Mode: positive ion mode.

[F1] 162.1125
strong (>30%): 60.0803 [C3H10N+] 85.0286 [C4H5O2+ (C3H11NO lost)] 103.0396 [C4H7O3+ (C3H9N lost)] 162.1134 [C7H16NO3+ (precursor)]
medium (5-30%): 102.0906 [C5H12NO+ (C2H4O2 lost)] 159.8804
weak (<5%): 88.0994
Annotation: The ion is C7H16NO3+. Likely class: Organonitrogen compounds. Observed at 70 s.

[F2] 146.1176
strong (>30%): 60.0811 [C3H10N+ (C4H6O2 lost)] 72.0805 [C4H10N+ (C3H6O2 lost)] 84.0434 [C4H6NO+ (C3H10O lost)] 87.0438 [C4H7O2+ (C3H9N lost)]
medium (5-30%): 84.0793 88.0464
weak (<5%): 84.0968 87.0835 87.0942
Annotation: The ion is C7H16NO2+. Observed at 73 s.

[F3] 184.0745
strong (>30%): 86.0965 [C5H12N+ (H3PO4 lost)]
medium (5-30%): 60.0812 [C3H10N+] 98.9847 [H4O4P+ (C5H11N lost)] 105.0691 125.0655
weak (<5%): 124.9978
Annotation: The ion is C5H15NO4P+. Observed at 74 s.

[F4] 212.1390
strong (>30%): 69.0327 [C4H5O+] 71.0604 [C3H7N2+] 97.0758 [C5H9N2+] 98.0608 [C5H8NO+] 142.0817 155.0794 212.1385 [C10H18N3O2+ (precursor)]
medium (5-30%): 123.0676 [C7H9NO+•] 124.0738 155.1140 169.0953 194.1266
weak (<5%): 72.0837 98.0970 [C6H12N+] 142.9670 143.0884 143.8315
Annotation: The ion is C10H18N3O2+. Observed at 79 s.

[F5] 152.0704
strong (>30%): 65.0387 [C5H5+ (C3H5NO2 lost)] 77.0390 [C6H5+ (C2H5NO2 lost)] 94.0663 96.0791 106.0659 [C7H8N+ (CH2O2 lost)] 108.0783 134.0594 [C8H8NO+ (H2O lost)] 152.0711 [C8H10NO2+ (precursor)]
medium (5-30%): 78.0324 79.0510 82.0612 84.9605 108.1222 124.0774 137.0697
weak (<5%): 77.0737 106.1166 106.1453 134.1209
Annotation: Likely formula C8H9NO2 ([M+H]+, ion C8H10NO2+). Observed at 95 s.

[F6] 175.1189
strong (>30%): 70.0651 [C4H8N+]
medium (5-30%): 60.0556 71.0512 71.0681 72.0790 88.0381 116.0710 [C5H10NO2+ (CH5N3 lost)]
Annotation: C6H14N4O2, seen as [M+H]+. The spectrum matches Arginine, N=C(N)NCCCC(N)C(=O)O (MSI level 2). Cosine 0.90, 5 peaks. Observed at 97 s.

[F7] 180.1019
strong (>30%): 91.0544 [C7H7+ (C3H7NO2 lost)] 119.0495 [C8H7O+ (C2H7NO lost)] 123.0446 [C7H7O2+ (C3H7N lost)] 135.1040 [C9H13N+•] 136.0756 [C8H10NO+ (C2H4O lost)] 180.1012 [C10H14NO2+ (precursor)]
medium (5-30%): 78.9841 95.0484 [C6H7O+ (C4H7NO lost)] 109.0631 118.0651 [C8H8N+ (C2H6O2 lost)] 121.0887 [C8H11N+•] 134.0946 136.1088 137.0800 147.0451 162.0878
weak (<5%): 97.9687 106.0659 [C7H8N+ (C3H6O2 lost)] 122.0931 136.0500 162.1043 178.0839
Annotation: Likely formula C10H13NO2 ([M+H]+, ion C10H14NO2+). Observed at 108 s.

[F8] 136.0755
strong (>30%): 66.0332 [C4H4N+ (C4H6O lost)] 91.0539 [C7H7+ (CH3NO lost)] 107.0471 119.0496 [C8H7O+ (NH3 lost)]
medium (5-30%): 65.0387 [C5H5+ (C3H5NO lost)] 68.0488 [C4H6N+ (C4H4O lost)] 80.9460 107.0792
weak (<5%): 91.1003 107.1051
Annotation: The ion is C8H10NO+. Observed at 109 s.

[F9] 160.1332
strong (>30%): 101.0592 [C5H9O2+ (C3H9N lost)] 102.0611
medium (5-30%): 120.0602 124.1113 [C8H14N+ (2 H2O lost)]
weak (<5%): 102.0844
Annotation: The ion is C8H18NO2+. Observed at 112 s.

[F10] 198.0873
strong (>30%): 96.0551 [C4H6N3+] 138.0662 [C6H8N3O+ (C2H4O2 lost)]
medium (5-30%): 74.0962 80.9474 82.9452 97.0574 100.0753 [C5H10NO+ (C3H2N2O2 lost)] 110.0708 [C5H8N3+ (C3H4O3 lost)] 110.9730
weak (<5%): 95.0776 96.0982 97.0409 136.1114 138.1159 154.0753
Annotation: Likely formula C8H11N3O3 ([M+H]+, ion C8H12N3O3+). Observed at 114 s.
Chance of each structure for C8H11N3O3 [M+H]+: 0.18 3-(2-acetamido-1H-imidazol-5-yl)propanoic acid, CC(=O)Nc1ncc(CCC(=O)O)[nH]1; 0.03 CC(=O)Nc1nc[nH]c1CCC(=O)O (in silico); 0.79 other

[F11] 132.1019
strong (>30%): 69.0698 [C5H9+ (CH5NO2 lost)] 86.0970 [C5H12N+ (CH2O2 lost)] 90.9028
medium (5-30%): 60.9849 75.0030 86.0613 87.1012 92.9014
Annotation: Likely formula C6H13NO2 ([M+H]+, ion C6H14NO2+). Observed at 146 s.
Chance of each structure for C6H13NO2 [M+H]+: 0.05 Norleucine, CCCCC(N)C(=O)O; 0.05 Leucine, CC(C)CC(N)C(=O)O; 0.05 Isoleucine, CCC(C)C(N)C(=O)O; 0.85 other

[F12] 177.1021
strong (>30%): 160.0748 [C10H10NO+ (NH3 lost)]
medium (5-30%): 89.0364 91.0533 [C7H7+ (C3H6N2O lost)] 94.8973 95.0135 108.0798 [C7H10N+ (C3H3NO lost)] 117.0684 118.0587 118.9188 120.9525 121.0268 138.9622 161.0794
weak (<5%): 130.0643 160.1272 161.1436
Annotation: Likely formula C10H12N2O ([M+H]+, ion C10H13N2O+). Observed at 152 s.

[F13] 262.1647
strong (>30%): 60.0817 [C3H10N+] 84.9580 85.0278 [C4H5O2+] 101.0583 137.0646 159.0634 262.1635 [C12H24NO5+ (precursor)]
medium (5-30%): 73.0628 134.1391 137.9604 151.9223 154.0127 174.8801 218.9264 243.8187
weak (<5%): 103.0377 137.1068
Annotation: Fragments are those of a acylcarnitine. Mass fits CAR 5:0;O, C12H23NO5, as [M+H]+. Observed at 168 s.

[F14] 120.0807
strong (>30%): 77.0388 [C6H5+ (C2H5N lost)] 81.9365 103.0547 [C8H7+ (NH3 lost)] 120.0808 [C8H10N+ (precursor)]
medium (5-30%): 60.9860 62.9808 65.0362 91.0542 [C7H7+ (CH3N lost)] 93.0694 [C7H9+ (HCN lost)] 104.0577
weak (<5%): 77.8750 78.0421 78.9212 94.0643 107.0717
Annotation: The ion is C8H10N+. Possibly formed in the source. Observed at 209 s.

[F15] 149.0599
strong (>30%): 68.9828 77.0387 [C6H5+ (C3H4O2 lost)] 79.0546 [C6H7+ (C3H2O2 lost)] 103.0537 [C8H7+ (CH2O2 lost)]
medium (5-30%): 65.0389 [C5H5+ (C4H4O2 lost)] 66.9315 67.0539 [C5H7+ (C4H2O2 lost)] 69.9869 80.0569 89.9407 90.9011 104.0579 105.0698 [C8H9+ (CO2 lost)] 107.0498 [C7H7O+ (C2H2O lost)] 110.0346 116.9738
weak (<5%): 66.0172 79.0928 104.0855
Annotation: Likely formula C9H8O2 ([M+H]+, ion C9H9O2+). Observed at 212 s.
Chance of each structure for C9H8O2 [M+H]+: 0.18 Cinnamic acid, O=C(O)C=Cc1ccccc1; 0.04 3-Isochromanone, O=C1Cc2ccccc2CO1; 0.78 other

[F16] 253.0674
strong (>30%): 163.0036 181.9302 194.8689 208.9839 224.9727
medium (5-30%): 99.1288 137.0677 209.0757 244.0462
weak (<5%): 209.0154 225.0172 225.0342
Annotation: No annotation. Observed at 318 s.

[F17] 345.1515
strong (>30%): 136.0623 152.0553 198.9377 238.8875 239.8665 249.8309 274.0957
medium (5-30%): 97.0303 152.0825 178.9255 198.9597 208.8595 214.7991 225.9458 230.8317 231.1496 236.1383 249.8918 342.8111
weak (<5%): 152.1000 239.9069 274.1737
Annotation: Unknown. Observed at 364 s.

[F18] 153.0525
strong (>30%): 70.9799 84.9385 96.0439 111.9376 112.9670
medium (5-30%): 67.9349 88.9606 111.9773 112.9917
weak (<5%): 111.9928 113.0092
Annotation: No annotation. Observed at 410 s.

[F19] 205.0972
strong (>30%): 118.0650 [C8H8N+ (C3H5NO2 lost)] 146.0599 [C9H8NO+ (C2H5NO lost)] 188.0709 [C11H10NO2+ (NH3 lost)]
medium (5-30%): 72.9359 74.0224 115.0549 [C9H7+ (C2H6N2O2 lost)] 116.0517 119.0633 130.0657 [C9H8N+ (C2H5NO2 lost)] 132.0813 [C9H10N+ (C2H3NO2 lost)] 142.0040 142.0644 [C10H8N+ (CH5NO2 lost)] 143.0742 144.0818 147.0609 159.0914 [C10H11N2+ (CH2O2 lost)] 170.0605 [C11H8NO+ (H2O + NH3 lost)] 175.9181
weak (<5%): 76.0752 125.0726 127.0555 160.0935
Annotation: C11H12N2O2, [M+H]+: Tryptophan or an isomer (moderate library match). NC(Cc1c[nH]c2ccccc12)C(=O)O. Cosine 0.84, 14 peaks. Observed at 437 s.

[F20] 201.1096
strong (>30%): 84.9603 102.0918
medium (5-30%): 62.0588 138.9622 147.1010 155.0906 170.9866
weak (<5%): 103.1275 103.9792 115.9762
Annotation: No confident match or formula. Observed at 519 s.

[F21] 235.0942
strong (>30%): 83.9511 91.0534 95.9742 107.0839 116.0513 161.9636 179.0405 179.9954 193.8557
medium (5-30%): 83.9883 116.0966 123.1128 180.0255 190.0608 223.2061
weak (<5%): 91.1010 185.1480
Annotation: No annotation. Observed at 606 s.

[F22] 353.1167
strong (>30%): 70.0651 [C4H8N+] 72.0805 [C4H10N+] 91.0546 [C7H7+] 98.0243 [C4H4NO2+] 102.0016 [C3H4NOS+] 128.0535 [C6H10NS+] 136.0753 [C8H10NO+] 144.0296 [C5H6NO4+] 172.0421 [C7H10NO2S+] 173.0453 217.0654
medium (5-30%): 71.9898 [C2H2NS+] 74.0055 [C2H4NS+] 81.0696 [C6H9+] 100.0364 126.0371 [C6H8NS+] 154.0308 160.0417 [C6H10NO2S+] 174.0583 [C7H12NO2S+] 208.0440 219.0560 236.0337
Annotation: Likely formula C16H20N2O5S ([M+H]+, ion C16H21N2O5S+). Likely class: Carboxylic acids and derivatives. Observed at 625 s.
Chance of each structure for C16H20N2O5S [M+H]+: 0.33 Benzylpenicilloic acid, CC1(C)SC(C(NC(=O)Cc2ccccc2)C(=O)O)NC1C(=O)O; 0.14 CC1(C)C(C(=O)O)N2C(=O)C(NC(=O)Cc3ccccc3)C2[SH]1O; 0.53 other

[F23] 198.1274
strong (>30%): 91.0545 [C7H7+]
medium (5-30%): 71.9287 87.9581 94.9662 96.9606 116.9792 134.9612 179.0353
weak (<5%): 67.0530 92.0549 94.9920 110.0483
Annotation: The ion is C14H16N+. Observed at 676 s.

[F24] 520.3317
strong (>30%): 89.0600 [C4H9O2+] 133.0854 [C6H13O3+]
medium (5-30%): 71.0108 87.0424 134.0894 136.0611 177.1113 [C8H17O4+] 223.1524 255.0741 312.7084 503.3081 [C22H47O12+ (NH3 lost)] 504.3068
weak (<5%): 131.0689 133.1344 175.0939 179.1273 415.2405 415.4002 425.1578 428.8150 473.8490 485.2881
Annotation: Tentative: undecaethylene glycol (C22H46O12, [M+NH4]+), OCCOCCOCCOCCOCCOCCOCCOCCOCCOCCOCCO, or a close isomer. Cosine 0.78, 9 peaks. Observed at 682 s.

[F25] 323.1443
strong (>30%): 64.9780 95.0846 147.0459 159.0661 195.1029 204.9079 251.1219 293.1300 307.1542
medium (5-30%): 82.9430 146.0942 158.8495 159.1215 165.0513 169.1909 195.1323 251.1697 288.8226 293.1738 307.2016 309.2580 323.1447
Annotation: No annotation. Observed at 696 s.

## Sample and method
Sample origin: Homo sapiens
Mass spectrometer: 6540 Q-TOF LC/MS
Sample: material: MAIT cells (CD161+ TCR Va7.2+), intracellular extract; treatment: anti-CD3/CD28 antibodies; time: 16 h
Dataset: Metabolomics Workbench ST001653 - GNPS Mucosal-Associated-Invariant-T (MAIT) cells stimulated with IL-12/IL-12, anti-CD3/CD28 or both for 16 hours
